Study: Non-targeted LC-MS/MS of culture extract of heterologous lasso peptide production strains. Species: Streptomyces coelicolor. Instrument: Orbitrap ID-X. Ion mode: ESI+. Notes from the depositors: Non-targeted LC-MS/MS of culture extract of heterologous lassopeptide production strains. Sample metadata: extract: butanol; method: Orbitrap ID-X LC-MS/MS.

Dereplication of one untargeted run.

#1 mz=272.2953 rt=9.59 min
• m_z:57.0702; abundance:9; ann:C4H9+
• m_z:58.0654; abundance:100; ann:C3H8N+
• m_z:62.0603; abundance:12; ann:C2H8NO+
• m_z:272.2979; abundance:22; ann:C17H38NO+ precursor
Assignment: Ion C17H38NO+, likely [M+H]+ of C17H37NO; structure open.

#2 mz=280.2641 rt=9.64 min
• m_z:57.0698; abundance:32; ann:C4H9+
• m_z:67.0541; abundance:68; ann:C5H7+
• m_z:69.0697; abundance:66; ann:C5H9+
• m_z:79.0541; abundance:16; ann:C6H7+
• m_z:81.0697; abundance:99; ann:C6H9+ loss of C12H25NO
• m_z:83.0854; abundance:38; ann:C6H11+ loss of C12H23NO
• m_z:91.0541; abundance:16; ann:C7H7+ loss of C11H27NO
• m_z:93.0697; abundance:25; ann:C7H9+ loss of C11H25NO
• m_z:95.0854; abundance:100; ann:C7H11+ loss of C11H23NO
• m_z:97.1011; abundance:26; ann:C7H13+ loss of C11H21NO
• m_z:100.0756; abundance:16; ann:C5H10NO+ loss of C13H24
• m_z:105.0698; abundance:16; ann:C8H9+ loss of C10H25NO
• m_z:107.0855; abundance:19; ann:C8H11+ loss of C10H23NO
• m_z:109.1011; abundance:54; ann:C8H13+ loss of C10H21NO
• m_z:119.0855; abundance:19; ann:C9H11+ loss of C9H23NO
• m_z:121.1012; abundance:22; ann:C9H13+ loss of C9H21NO
• m_z:123.1167; abundance:21; ann:C9H15+ loss of C9H19NO
• m_z:133.1012; abundance:23; ann:C10H13+ loss of C8H21NO
Assignment: Ion formula C18H34NO+; adduct and structure open.

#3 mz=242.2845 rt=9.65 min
• m_z:57.0696; abundance:100; ann:C4H9+ loss of C12H27N
• m_z:71.0852; abundance:28; ann:C5H11+ loss of C11H25N
• m_z:85.1008; abundance:11; ann:C6H13+ loss of C10H23N
• m_z:242.2844; abundance:30; ann:C16H36N+ precursor
Assignment: Ion formula C16H36N+; adduct and structure open. Class: Organonitrogen compounds.

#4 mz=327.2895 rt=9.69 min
• m_z:67.0542; abundance:39; ann:C5H7+
• m_z:69.0698; abundance:37; ann:C5H9+
• m_z:71.0602; abundance:9
• m_z:71.0855; abundance:74; ann:C5H11+
• m_z:72.0444; abundance:9
• m_z:81.0698; abundance:73; ann:C6H9+
• m_z:83.0855; abundance:41; ann:C6H11+
• m_z:85.1012; abundance:29; ann:C6H13+
• m_z:89.0597; abundance:51
• m_z:91.0542; abundance:9; ann:C7H7+
• m_z:93.0698; abundance:8; ann:C7H9+
• m_z:95.0855; abundance:100; ann:C7H11+
• m_z:97.1011; abundance:28; ann:C7H13+
• m_z:107.0859; abundance:7; ann:C8H11+
• m_z:109.1012; abundance:41; ann:C8H13+
• m_z:123.1168; abundance:19; ann:C9H15+
• m_z:133.0858; abundance:13
• m_z:327.2910; abundance:86; ann:C20H39O3+ precursor
Assignment: Ion formula C20H39O3+; adduct and structure open.

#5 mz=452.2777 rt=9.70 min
• m_z:67.0540; abundance:5; ann:C5H7+
• m_z:69.0695; abundance:7; ann:C5H9+
• m_z:81.0694; abundance:8; ann:C6H9+
• m_z:83.0851; abundance:5; ann:C6H11+
• m_z:89.0593; abundance:17; ann:C4H9O2+
• m_z:95.0850; abundance:7; ann:C7H11+
• m_z:97.1008; abundance:5; ann:C7H13+
• m_z:109.1008; abundance:7; ann:C8H13+
• m_z:121.1006; abundance:5; ann:C9H13+
• m_z:133.0856; abundance:10; ann:C6H13O3+
• m_z:135.1164; abundance:3
• m_z:155.0099; abundance:6; ann:C3H8O5P+
• m_z:197.1896; abundance:20; ann:C13H25O+
• m_z:202.0498; abundance:7
• m_z:237.2205; abundance:3
• m_z:239.1490; abundance:13
• m_z:280.2634; abundance:9; ann:C18H34NO+ loss of C3H9O6P
• m_z:311.2582; abundance:100; ann:C19H35O3+ loss of C2H8NO4P
Assignment: lysophosphatidylethanolamine; LPE 16:1; C21H42NO7P; [M+H]+.

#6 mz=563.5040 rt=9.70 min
• m_z:79.0542; abundance:9; ann:C6H7+
• m_z:81.0698; abundance:69; ann:C6H9+
• m_z:83.0854; abundance:46; ann:C6H11+
• m_z:85.1010; abundance:13; ann:C6H13+
• m_z:93.0696; abundance:15; ann:C7H9+
• m_z:95.0854; abundance:96; ann:C7H11+
• m_z:97.1011; abundance:28; ann:C7H13+
• m_z:107.0854; abundance:13; ann:C8H11+
• m_z:109.1010; abundance:37; ann:C8H13+
• m_z:121.1012; abundance:21; ann:C9H13+
• m_z:123.1167; abundance:19; ann:C9H15+
• m_z:135.1169; abundance:21; ann:C10H15+
• m_z:137.1327; abundance:10; ann:C10H17+
• m_z:149.1322; abundance:17; ann:C11H17+
• m_z:233.2282; abundance:9
• m_z:247.0471; abundance:8
• m_z:251.2379; abundance:10; ann:C17H31O+
• m_z:563.5056; abundance:100; ann:C36H67O4+ precursor
Assignment: Ion C36H67O4+, likely [M+H-H2O]+ of C36H68O5; structure open.

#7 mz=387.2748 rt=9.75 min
• m_z:67.0541; abundance:36; ann:C5H7+
• m_z:69.0334; abundance:69; ann:C4H5O+
• m_z:69.0698; abundance:68; ann:C5H9+
• m_z:71.0854; abundance:23; ann:C5H11+
• m_z:81.0334; abundance:100; ann:C5H5O+
• m_z:81.0698; abundance:86; ann:C6H9+
• m_z:83.0854; abundance:40; ann:C6H11+
• m_z:85.0283; abundance:65; ann:C4H5O2+
• m_z:95.0854; abundance:90; ann:C7H11+
• m_z:97.0283; abundance:68; ann:C5H5O2+
• m_z:97.1011; abundance:31; ann:C7H13+
• m_z:99.0440; abundance:20; ann:C5H7O2+
• m_z:109.0284; abundance:45; ann:C6H5O2+
• m_z:109.1012; abundance:45; ann:C8H13+
• m_z:111.1168; abundance:17; ann:C8H15+
• m_z:123.1168; abundance:26; ann:C9H15+
• m_z:127.0390; abundance:28; ann:C6H7O3+
• m_z:137.1326; abundance:15; ann:C10H17+
Assignment: Ion formula C21H39O6+; adduct and structure open.

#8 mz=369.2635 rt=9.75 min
• m_z:67.0541; abundance:13; ann:C5H7+
• m_z:69.0334; abundance:34; ann:C4H5O+
• m_z:69.0698; abundance:24; ann:C5H9+
• m_z:71.0854; abundance:10; ann:C5H11+
• m_z:81.0334; abundance:100; ann:C5H5O+
• m_z:81.0697; abundance:31; ann:C6H9+
• m_z:83.0854; abundance:14; ann:C6H11+
• m_z:85.0283; abundance:15; ann:C4H5O2+
• m_z:95.0854; abundance:32; ann:C7H11+
• m_z:97.0283; abundance:6; ann:C5H5O2+
• m_z:97.1011; abundance:11; ann:C7H13+
• m_z:109.0284; abundance:23; ann:C6H5O2+
• m_z:109.1011; abundance:16; ann:C8H13+
• m_z:111.1168; abundance:6; ann:C8H15+
• m_z:123.1168; abundance:10; ann:C9H15+
• m_z:127.0390; abundance:9; ann:C6H7O3+
• m_z:208.9960; abundance:11
• m_z:369.2649; abundance:6; ann:C21H37O5+ precursor
Assignment: Ion formula C21H37O5+; adduct and structure open. This ion alone may not settle the call.

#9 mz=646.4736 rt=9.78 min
• m_z:85.1010; abundance:11; ann:C6H13+
• m_z:87.0439; abundance:11; ann:C4H7O2+
• m_z:89.0596; abundance:100; ann:C4H9O2+
• m_z:117.0910; abundance:6; ann:C6H13O2+
• m_z:133.0860; abundance:44; ann:C6H13O3+
• m_z:177.1124; abundance:14; ann:C8H17O4+
• m_z:215.2013; abundance:5; ann:C13H27O2+
• m_z:221.1389; abundance:4; ann:C10H21O5+
• m_z:629.4497; abundance:4
• m_z:646.4786; abundance:5; ann:C31H68NO12+ precursor
Assignment: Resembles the [M+NH4]+ spectrum of Polidocanol (CCCCCCCCCCCCOCCOCCOCCOCCOCCOCCOCCOCCOCCO, m/z 600.4681); the precursor differs by +CH2O2. 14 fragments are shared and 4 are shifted. Formula C31H64O12, [M+NH4]+. The formula is firmer than the structure.

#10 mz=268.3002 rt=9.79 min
• m_z:55.0542; abundance:12; ann:C4H7+
• m_z:57.0698; abundance:8; ann:C4H9+
• m_z:58.0650; abundance:100; ann:C3H8N+
• m_z:67.0543; abundance:5; ann:C5H7+
• m_z:69.0697; abundance:10; ann:C5H9+ loss of C13H29N
• m_z:70.0650; abundance:64; ann:C4H8N+ loss of C14H30
• m_z:72.0443; abundance:9
• m_z:72.0811; abundance:4; ann:C4H10N+ loss of C14H28
• m_z:81.0697; abundance:4; ann:C6H9+ loss of C12H29N
• m_z:83.0854; abundance:8; ann:C6H11+ loss of C12H27N
• m_z:84.0811; abundance:5; ann:C5H10N+ loss of C13H28
• m_z:86.0965; abundance:4
• m_z:95.0855; abundance:5; ann:C7H11+ loss of C11H27N
• m_z:97.1012; abundance:4
• m_z:98.0599; abundance:5
• m_z:126.1279; abundance:6; ann:C8H16N+ loss of C10H22
• m_z:136.0618; abundance:48
• m_z:268.3008; abundance:75; ann:C18H38N+ precursor
Assignment: Ion formula C18H38N+; adduct and structure open.

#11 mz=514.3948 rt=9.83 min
• m_z:71.0854; abundance:19; ann:C5H11+
• m_z:73.0646; abundance:5; ann:C4H9O+
• m_z:85.1010; abundance:11; ann:C6H13+
• m_z:87.0438; abundance:5; ann:C4H7O2+
• m_z:89.0596; abundance:100; ann:C4H9O2+
• m_z:117.0910; abundance:6; ann:C6H13O2+
• m_z:133.0860; abundance:51; ann:C6H13O3+
• m_z:177.1124; abundance:11; ann:C8H17O4+
• m_z:215.2009; abundance:4; ann:C13H27O2+
• m_z:221.1394; abundance:4
• m_z:371.2289; abundance:8; ann:C16H35O9+ loss of C9H21N
• m_z:497.3705; abundance:5
Assignment: Ion C25H56NO9+, likely [M+NH4]+ of C25H52O9; structure open. Class: Organooxygen compounds.
Candidates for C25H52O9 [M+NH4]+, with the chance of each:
CCCCCCCCCOCCOCCOCCOCCOCCOCCOCCOCCO (0.46)
CC(C)CCCCCCOCCOCCOCCOCCOCCOCCOCCOCCO (in silico) (0.03)
not listed (0.51)

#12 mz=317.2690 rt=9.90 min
• m_z:67.0541; abundance:39; ann:C5H7+
• m_z:69.0697; abundance:76; ann:C5H9+
• m_z:71.0854; abundance:48; ann:C5H11+
• m_z:79.0544; abundance:6; ann:C6H7+
• m_z:81.0697; abundance:93; ann:C6H9+
• m_z:83.0854; abundance:29; ann:C6H11+
• m_z:85.1010; abundance:23; ann:C6H13+
• m_z:89.0594; abundance:4
• m_z:91.0540; abundance:21; ann:C7H7+
• m_z:95.0854; abundance:100; ann:C7H11+
• m_z:97.1011; abundance:31; ann:C7H13+
• m_z:109.1010; abundance:47; ann:C8H13+
• m_z:111.1168; abundance:15; ann:C8H15+
• m_z:123.1168; abundance:26; ann:C9H15+ loss of C9H22O4
• m_z:137.1322; abundance:10; ann:C10H17+ loss of C8H20O4
• m_z:243.2329; abundance:4
• m_z:261.2405; abundance:4
• m_z:299.2591; abundance:17; ann:C18H35O3+ loss of H2O
Assignment: Ion formula C18H37O4+; adduct and structure open. Class: Glycerolipids.

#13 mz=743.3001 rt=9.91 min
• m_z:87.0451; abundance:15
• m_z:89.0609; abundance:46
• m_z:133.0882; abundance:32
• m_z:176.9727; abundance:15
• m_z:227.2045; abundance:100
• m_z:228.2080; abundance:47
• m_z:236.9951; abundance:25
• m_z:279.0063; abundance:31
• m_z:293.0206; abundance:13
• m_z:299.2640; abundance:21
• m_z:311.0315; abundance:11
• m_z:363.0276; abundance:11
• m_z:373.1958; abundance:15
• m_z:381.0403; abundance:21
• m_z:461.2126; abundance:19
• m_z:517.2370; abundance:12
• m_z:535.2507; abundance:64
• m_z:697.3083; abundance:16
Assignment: Unassigned.

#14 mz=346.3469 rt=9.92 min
• m_z:91.0540; abundance:100; ann:C7H7+
• m_z:254.2841; abundance:29; ann:C17H36N+ loss of C7H8
• m_z:346.3469; abundance:49; ann:C24H44N+ precursor
Assignment: Ion C24H44N+, likely [M]+ of C24H44N; structure open.
Candidates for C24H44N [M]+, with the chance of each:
benzyl-dimethyl-pentadecylazanium, CCCCCCCCCCCCCCC[N+](C)(C)Cc1ccccc1 (0.45)
benzyl-bis(2-ethylhexyl)-methylazanium, CCCCC(CC)C[N+](C)(Cc1ccccc1)CC(CC)CCCC (0.03)
not listed (0.52)

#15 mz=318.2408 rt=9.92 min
• m_z:73.0283; abundance:3; ann:C3H5O2+
• m_z:91.0541; abundance:35; ann:C7H7+
• m_z:94.0650; abundance:33; ann:C6H8N+
• m_z:105.0336; abundance:6; ann:C7H5O+
• m_z:135.9267; abundance:8
• m_z:139.0861; abundance:4
• m_z:206.1186; abundance:12
• m_z:228.9540; abundance:3
• m_z:232.0976; abundance:6
• m_z:318.2419; abundance:100; ann:C18H33NNaO2+ precursor
Assignment: Ion formula C18H33NNaO2+; adduct and structure open. This ion alone may not settle the call.

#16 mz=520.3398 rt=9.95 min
• m_z:86.0962; abundance:10; ann:C5H12N+
• m_z:89.0596; abundance:4
• m_z:104.1067; abundance:73; ann:C5H14NO+
• m_z:124.9994; abundance:4
• m_z:184.0733; abundance:100; ann:C5H15NO4P+
• m_z:520.3422; abundance:9; ann:C26H51NO7P+ precursor
Assignment: [M+H]+ of LPC 18:2, C26H50NO7P (rule-based lipid annotation).

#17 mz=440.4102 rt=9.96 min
• m_z:81.0699; abundance:4; ann:C6H9+
• m_z:84.0808; abundance:4
• m_z:85.0649; abundance:11; ann:C5H9O+
• m_z:89.0598; abundance:7
• m_z:102.0914; abundance:22; ann:C5H12NO+
• m_z:123.1169; abundance:9; ann:C9H15+
• m_z:133.0863; abundance:4
• m_z:184.1694; abundance:3
• m_z:283.2639; abundance:59; ann:C18H35O2+ loss of C9H19NO
• m_z:300.2903; abundance:20; ann:C18H38NO2+ loss of C9H16O
• m_z:340.3212; abundance:100; ann:C21H42NO2+ loss of C6H12O
• m_z:440.4103; abundance:60; ann:C27H54NO3+ precursor
Assignment: Ion C27H54NO3+, likely [M+H]+ of C27H53NO3; structure open.
Candidates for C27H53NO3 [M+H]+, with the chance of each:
CCCCCCCCCCCCCCCC(=O)OCCN1C(C)(C)CC(O)CC1(C)C (in silico) (0.20)
not listed (0.80)

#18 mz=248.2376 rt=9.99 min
• m_z:57.0696; abundance:1
• m_z:80.0492; abundance:1
• m_z:93.0572; abundance:16; ann:C6H7N+•
• m_z:94.0650; abundance:11; ann:C6H8N+ loss of C11H22
• m_z:106.0650; abundance:6; ann:C7H8N+ loss of C10H22
• m_z:107.0729; abundance:2
• m_z:120.0803; abundance:1
• m_z:248.2373; abundance:100; ann:C17H30N+ precursor
Assignment: Ion formula C17H30N+; adduct and structure open.

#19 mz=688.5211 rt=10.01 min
• m_z:87.0439; abundance:12; ann:C4H7O2+
• m_z:89.0596; abundance:100; ann:C4H9O2+
• m_z:131.0700; abundance:3
• m_z:133.0860; abundance:63; ann:C6H13O3+
• m_z:177.1124; abundance:15; ann:C8H17O4+
• m_z:227.2012; abundance:14; ann:C14H27O2+
• m_z:503.3081; abundance:19; ann:C22H47O12+ loss of C12H27N
• m_z:688.5149; abundance:4; ann:C34H74NO12+ precursor
Assignment: Ion C34H74NO12+, likely [M+NH4]+ of C34H70O12; structure open. Class: Organooxygen compounds.
Candidates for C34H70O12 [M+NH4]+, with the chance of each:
CCCCCCCCCCCCOCCOCCOCCOCCOCCOCCOCCOCCOCCOCCOCCO (0.36)
CCCCCCCCCCC(C)OCCOCCOCCOCCOCCOCCOCCOCCOCCOCCOCCO (in silico) (0.04)
not listed (0.60)

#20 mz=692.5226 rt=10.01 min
• m_z:81.0698; abundance:11; ann:C6H9+
• m_z:83.0854; abundance:8; ann:C6H11+
• m_z:85.1012; abundance:4
• m_z:89.0596; abundance:3
• m_z:95.0854; abundance:14; ann:C7H11+
• m_z:109.1011; abundance:10; ann:C8H13+
• m_z:123.1165; abundance:4
• m_z:164.0086; abundance:3
• m_z:239.2372; abundance:4; ann:C16H31O+
• m_z:282.2801; abundance:6; ann:C18H36NO+
• m_z:313.2736; abundance:6; ann:C19H37O3+
• m_z:551.5029; abundance:100; ann:C35H67O4+ loss of C2H8NO4P
Assignment: Lipid: PE 32:0 (C37H74NO8P, [M+H]+).

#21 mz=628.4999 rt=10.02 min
• m_z:81.0697; abundance:3
• m_z:87.0439; abundance:7; ann:C4H7O2+
• m_z:89.0596; abundance:100; ann:C4H9O2+
• m_z:95.0854; abundance:3
• m_z:123.1166; abundance:6; ann:C9H15+
• m_z:133.0860; abundance:59; ann:C6H13O3+
• m_z:177.1124; abundance:13; ann:C8H17O4+
• m_z:197.1904; abundance:13; ann:C13H25O+
• m_z:221.1388; abundance:4
• m_z:283.2646; abundance:5
• m_z:340.3222; abundance:24; ann:C21H42NO2+
• m_z:415.2562; abundance:31
• m_z:628.4944; abundance:7; ann:C32H70NO10+ precursor
Assignment: Ion formula C32H70NO10+; adduct and structure open. Class: Organooxygen compounds.

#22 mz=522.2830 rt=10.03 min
• m_z:81.0695; abundance:12; ann:C6H9+
• m_z:83.0851; abundance:4; ann:C6H11+
• m_z:88.0388; abundance:4; ann:C3H6NO2+
• m_z:95.0851; abundance:11; ann:C7H11+
• m_z:109.1008; abundance:5; ann:C8H13+
• m_z:133.1006; abundance:3
• m_z:337.2737; abundance:100; ann:C21H37O3+ loss of C3H8NO6P
Assignment: Ion formula C24H45NO9P+; adduct and structure open. Class: Glycerophospholipids.

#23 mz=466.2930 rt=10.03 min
• m_z:67.0542; abundance:6; ann:C5H7+
• m_z:69.0698; abundance:9; ann:C5H9+
• m_z:71.0854; abundance:13; ann:C5H11+
• m_z:81.0698; abundance:19; ann:C6H9+
• m_z:83.0853; abundance:10; ann:C6H11+
• m_z:95.0854; abundance:17; ann:C7H11+
• m_z:97.1010; abundance:7; ann:C7H13+
• m_z:98.9840; abundance:18; ann:H4O4P+
• m_z:109.1011; abundance:10; ann:C8H13+
• m_z:123.1165; abundance:7; ann:C9H15+
• m_z:136.9998; abundance:8; ann:C3H6O4P+
• m_z:155.0103; abundance:60; ann:C3H8O5P+
• m_z:211.2056; abundance:6; ann:C14H27O+
• m_z:295.2817; abundance:9
• m_z:313.2740; abundance:100; ann:C19H37O3+ loss of C3H8NO4P
• m_z:325.2741; abundance:11; ann:C20H37O3+ loss of C2H8NO4P
• m_z:326.2773; abundance:96
• m_z:449.2684; abundance:5
Assignment: Ion formula C22H45NO7P+; adduct and structure open. Class: Glycerophospholipids.

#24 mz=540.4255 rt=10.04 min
• m_z:81.0697; abundance:7; ann:C6H9+
• m_z:89.0595; abundance:5
• m_z:102.0911; abundance:14; ann:C5H12NO+
• m_z:123.1166; abundance:28; ann:C9H15+
• m_z:133.0857; abundance:3
• m_z:283.2635; abundance:29; ann:C18H35O2+
• m_z:300.2899; abundance:3
• m_z:327.2016; abundance:3
• m_z:340.3210; abundance:100; ann:C21H42NO2+
• m_z:366.3367; abundance:4
• m_z:540.4252; abundance:23; ann:C31H58NO6+ precursor
Assignment: Ion C31H58NO6+, likely [M+H]+ of C31H57NO6; structure open. Class: Fatty Acyls.
Candidates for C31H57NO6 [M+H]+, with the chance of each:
CCCCCCCCCCCCCCCC(=O)OCCN1C(C)(C)CC(OC(=O)CCC(=O)O)CC1(C)C (in silico) (0.23)
not listed (0.77)

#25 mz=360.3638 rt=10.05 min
• m_z:91.0541; abundance:100; ann:C7H7+
• m_z:268.3000; abundance:46; ann:C18H38N+ loss of C7H8
• m_z:360.3621; abundance:73; ann:C25H46N+ precursor
Assignment: Cetalkonium, CCCCCCCCCCCCCCCC[N+](C)(C)Cc1ccccc1 or a close isomer (C25H46N, [M]+). Class: Benzene and substituted derivatives.
Candidates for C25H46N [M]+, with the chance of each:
Cetalkonium, CCCCCCCCCCCCCCCC[N+](C)(C)Cc1ccccc1 (0.97)
not listed (0.03)

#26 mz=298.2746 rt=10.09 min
• m_z:57.0332; abundance:4; ann:C3H5O+
• m_z:57.0696; abundance:100; ann:C4H9+
• m_z:67.0539; abundance:16; ann:C5H7+
• m_z:69.0695; abundance:22; ann:C5H9+
• m_z:71.0852; abundance:46; ann:C5H11+
• m_z:74.0961; abundance:9
• m_z:81.0695; abundance:23; ann:C6H9+
• m_z:83.0852; abundance:19; ann:C6H11+
• m_z:85.1007; abundance:12; ann:C6H13+
• m_z:93.0697; abundance:6; ann:C7H9+
• m_z:95.0851; abundance:26; ann:C7H11+
• m_z:97.1008; abundance:16; ann:C7H13+
• m_z:99.0797; abundance:4; ann:C6H11O+ loss of C12H25NO
• m_z:107.0854; abundance:4; ann:C8H11+ loss of C10H25NO2
• m_z:109.1008; abundance:13; ann:C8H13+ loss of C10H23NO2
• m_z:123.1166; abundance:7; ann:C9H15+ loss of C9H21NO2
• m_z:136.0616; abundance:4
• m_z:151.1484; abundance:4; ann:C11H19+ loss of C7H17NO2
Assignment: Ion formula C18H36NO2+; adduct and structure open.

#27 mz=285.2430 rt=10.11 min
• m_z:57.0333; abundance:40; ann:C3H5O+
• m_z:57.0696; abundance:100; ann:C4H9+
• m_z:67.0539; abundance:21; ann:C5H7+
• m_z:69.0695; abundance:31; ann:C5H9+
• m_z:71.0852; abundance:37; ann:C5H11+
• m_z:81.0695; abundance:38; ann:C6H9+
• m_z:83.0852; abundance:13; ann:C6H11+
• m_z:85.1008; abundance:15; ann:C6H13+
• m_z:89.0593; abundance:5
• m_z:95.0852; abundance:39; ann:C7H11+ loss of C10H22O3
• m_z:97.1008; abundance:15; ann:C7H13+ loss of C10H20O3
• m_z:103.0750; abundance:3
• m_z:109.1008; abundance:16; ann:C8H13+ loss of C9H20O3
• m_z:111.1165; abundance:6; ann:C8H15+ loss of C9H18O3
• m_z:123.1165; abundance:9; ann:C9H15+ loss of C8H18O3
• m_z:137.1322; abundance:4
• m_z:229.2162; abundance:5; ann:C14H29O2+ loss of C3H4O
• m_z:285.2428; abundance:18; ann:C17H33O3+ precursor
Assignment: Ion formula C17H33O3+; adduct and structure open. Class: Glycerolipids.

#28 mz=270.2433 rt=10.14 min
• m_z:57.0698; abundance:49; ann:C4H9+
• m_z:67.0540; abundance:65; ann:C5H7+
• m_z:69.0697; abundance:71; ann:C5H9+
• m_z:71.0854; abundance:16; ann:C5H11+ loss of C11H21NO2
• m_z:79.0539; abundance:11; ann:C6H7+ loss of C10H25NO2
• m_z:81.0698; abundance:80; ann:C6H9+ loss of C10H23NO2
• m_z:83.0854; abundance:40; ann:C6H11+ loss of C10H21NO2
• m_z:93.0699; abundance:14; ann:C7H9+ loss of C9H23NO2
• m_z:95.0854; abundance:100; ann:C7H11+ loss of C9H21NO2
• m_z:97.1010; abundance:24; ann:C7H13+ loss of C9H19NO2
• m_z:107.0855; abundance:10; ann:C8H11+ loss of C8H21NO2
• m_z:109.1011; abundance:39; ann:C8H13+ loss of C8H19NO2
• m_z:119.0853; abundance:9; ann:C9H11+ loss of C7H21NO2
• m_z:121.1012; abundance:16; ann:C9H13+ loss of C7H19NO2
• m_z:123.1169; abundance:15; ann:C9H15+ loss of C7H17NO2
• m_z:133.1014; abundance:11; ann:C10H13+ loss of C6H19NO2
• m_z:135.1170; abundance:13; ann:C10H15+ loss of C6H17NO2
• m_z:173.9233; abundance:9
Assignment: Ion C16H32NO2+, likely [M+NH4]+ of C16H28O2; structure open.

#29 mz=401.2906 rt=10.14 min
• m_z:67.0541; abundance:37; ann:C5H7+
• m_z:69.0333; abundance:66; ann:C4H5O+
• m_z:69.0697; abundance:42; ann:C5H9+
• m_z:71.0854; abundance:25; ann:C5H11+
• m_z:81.0333; abundance:94; ann:C5H5O+
• m_z:81.0697; abundance:72; ann:C6H9+
• m_z:83.0854; abundance:54; ann:C6H11+
• m_z:85.0282; abundance:62; ann:C4H5O2+
• m_z:85.1010; abundance:12; ann:C6H13+
• m_z:95.0854; abundance:100; ann:C7H11+
• m_z:97.0283; abundance:61; ann:C5H5O2+
• m_z:97.1010; abundance:30; ann:C7H13+
• m_z:99.0439; abundance:17; ann:C5H7O2+
• m_z:109.0283; abundance:43
• m_z:109.1011; abundance:53; ann:C8H13+
• m_z:123.1167; abundance:24; ann:C9H15+
• m_z:127.0389; abundance:28; ann:C6H7O3+
• m_z:137.1324; abundance:11; ann:C10H17+
Assignment: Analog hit: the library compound | CCCCCCCCCCCCCCCC(=O)OCC(O)c1oc(O)c(O)c1O | [M+H]+ | delta -13.9793 | +H2 -O. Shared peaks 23, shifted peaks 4. Ion C22H41O6+, neutral C22H40O6. The formula is firmer than the structure.
